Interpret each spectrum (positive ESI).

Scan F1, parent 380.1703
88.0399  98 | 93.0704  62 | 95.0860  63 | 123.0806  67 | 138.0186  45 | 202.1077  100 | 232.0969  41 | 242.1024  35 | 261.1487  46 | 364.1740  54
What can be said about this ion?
Ion formula C19H26NO7+; adduct and structure open. Estimated probability 0.94. It comes off at 694 s.
Peaks: 261.1487 = C16H21O3+; 242.1024 = C11H16NO5+; 232.0969 = C13H14NO3+; 202.1077 = C9H16NO4+; 138.0186 = C6H4NO3+; 123.0806 = C8H11O+; 95.0860 = C7H11+; 93.0704 = C7H9+; 88.0399 = C3H6NO2+

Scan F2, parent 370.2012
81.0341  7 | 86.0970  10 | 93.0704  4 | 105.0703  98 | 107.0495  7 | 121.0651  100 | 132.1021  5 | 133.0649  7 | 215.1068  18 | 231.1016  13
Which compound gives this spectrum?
Ion formula C22H28NO4+; adduct and structure open. Estimated probability 0.96. It comes off at 697 s.
Peaks: 231.1016 = C14H15O3+; 215.1068 = C14H15O2+; 133.0649 = C9H9O+; 121.0651 = C8H9O+; 107.0495 = C7H7O+; 105.0703 = C8H9+; 93.0704 = C7H9+; 81.0341 = C5H5O+

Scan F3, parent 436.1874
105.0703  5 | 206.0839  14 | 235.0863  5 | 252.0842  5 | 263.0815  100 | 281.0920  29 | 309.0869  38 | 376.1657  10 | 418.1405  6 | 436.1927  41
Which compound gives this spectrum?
Ion formula C24H26N3O5+; adduct and structure open. Estimated probability 0.91. It comes off at 697 s.
Peaks: 436.1927 = C24H26N3O5+ (precursor); 376.1657 = C22H22N3O3+; 309.0869 = C17H13N2O4+; 281.0920 = C16H13N2O3+; 263.0815 = C16H11N2O2+; 235.0863 = C15H11N2O+; 206.0839 = C14H10N2+•; 105.0703 = C8H9+

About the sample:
Study organism: Streptomyces
MS platform: Q Exactive
Sample metadata: extract: methanol; genotype: wild type
Study: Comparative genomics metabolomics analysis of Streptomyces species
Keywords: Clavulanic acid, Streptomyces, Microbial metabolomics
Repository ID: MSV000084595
